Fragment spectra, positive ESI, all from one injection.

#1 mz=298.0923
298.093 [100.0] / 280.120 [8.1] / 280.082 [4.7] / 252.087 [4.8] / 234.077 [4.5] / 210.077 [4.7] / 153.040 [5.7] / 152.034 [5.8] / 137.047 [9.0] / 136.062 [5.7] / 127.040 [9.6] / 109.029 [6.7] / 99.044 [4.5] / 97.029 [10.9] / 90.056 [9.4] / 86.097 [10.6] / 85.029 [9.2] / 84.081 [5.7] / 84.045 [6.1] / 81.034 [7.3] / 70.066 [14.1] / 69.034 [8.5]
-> Tentative composition C13H16NO7+. Retention 197 s.

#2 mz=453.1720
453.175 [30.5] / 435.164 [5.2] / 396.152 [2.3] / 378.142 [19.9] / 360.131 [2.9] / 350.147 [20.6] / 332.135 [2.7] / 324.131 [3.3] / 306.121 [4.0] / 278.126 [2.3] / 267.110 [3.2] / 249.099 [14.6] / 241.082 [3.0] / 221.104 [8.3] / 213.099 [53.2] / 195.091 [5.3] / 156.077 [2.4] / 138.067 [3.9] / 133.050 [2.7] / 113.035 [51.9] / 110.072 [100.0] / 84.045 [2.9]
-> Main product ions: 213.099 C8H13N4O3+, 113.035 C4H5N2O2+, 110.072 C5H8N3+. C18H25N6O8+; most likely C18H24N6O8 as [M+H]+. No structure assigned. Likely class: Polypeptides. Retention 199 s.
Structure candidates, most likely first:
- O=C(O)CCC(NC(=O)C1CCC(=O)N1)C(=O)NC(Cc1cnc[nH]1)C(=O)NCC(=O)O as [M+H]+ (in silico): 17%
- NC(CCC(=O)O)C(=O)NC(CCC(=O)O)C(=O)NC(Cc1cnc[nH]1)C(=O)NCC(=O)O as [M+H-H2O]+ (in silico): 3%
- other: 80%

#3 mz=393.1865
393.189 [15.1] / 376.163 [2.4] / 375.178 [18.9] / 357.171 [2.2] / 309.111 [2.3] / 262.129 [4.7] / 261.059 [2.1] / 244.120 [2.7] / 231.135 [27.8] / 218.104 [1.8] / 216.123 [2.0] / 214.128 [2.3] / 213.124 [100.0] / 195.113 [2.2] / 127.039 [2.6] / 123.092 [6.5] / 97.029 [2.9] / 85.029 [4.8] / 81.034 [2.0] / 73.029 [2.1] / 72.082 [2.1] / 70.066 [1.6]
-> Peaks explained: 375.178 C16H27N2O8+, 231.135 C10H19N2O4+, 213.124 C10H17N2O3+, 123.092 C7H11N2+. C16H29N2O9+; most likely C16H28N2O9 as [M+H]+. No structure assigned. Retention 197 s.

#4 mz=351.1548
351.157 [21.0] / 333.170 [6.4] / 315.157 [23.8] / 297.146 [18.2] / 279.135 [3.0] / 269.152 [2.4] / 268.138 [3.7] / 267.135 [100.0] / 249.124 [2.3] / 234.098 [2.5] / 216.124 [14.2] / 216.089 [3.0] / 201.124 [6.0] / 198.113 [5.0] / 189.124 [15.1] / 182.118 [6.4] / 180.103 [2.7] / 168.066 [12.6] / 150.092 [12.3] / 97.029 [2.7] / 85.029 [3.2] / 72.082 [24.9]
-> Level 4: C17H22N2O6 | [M+H]+. Retention 197 s.

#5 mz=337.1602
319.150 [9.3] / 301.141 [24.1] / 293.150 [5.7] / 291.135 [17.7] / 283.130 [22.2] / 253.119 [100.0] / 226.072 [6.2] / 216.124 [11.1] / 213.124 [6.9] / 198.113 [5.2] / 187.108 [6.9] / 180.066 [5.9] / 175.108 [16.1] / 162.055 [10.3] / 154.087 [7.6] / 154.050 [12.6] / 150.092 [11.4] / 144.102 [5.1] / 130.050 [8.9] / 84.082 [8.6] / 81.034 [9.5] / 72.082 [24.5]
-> C13H25N2O8+; most likely C13H24N2O8 as [M+H]+. No structure assigned. Likely class: Carboxylic acids and derivatives. Retention 199 s.

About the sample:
Source given for the study: cereal vinegar sediment (food)
Acquired on: Q Exactive HF-X
Preparation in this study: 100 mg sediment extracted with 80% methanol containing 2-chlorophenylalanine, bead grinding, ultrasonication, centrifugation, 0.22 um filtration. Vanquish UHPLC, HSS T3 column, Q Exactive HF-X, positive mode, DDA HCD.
Method: positive mode, HSS T3, Q Exactive HF-X
Material: cereal vinegar sediment
Extract: 80% methanol
Project: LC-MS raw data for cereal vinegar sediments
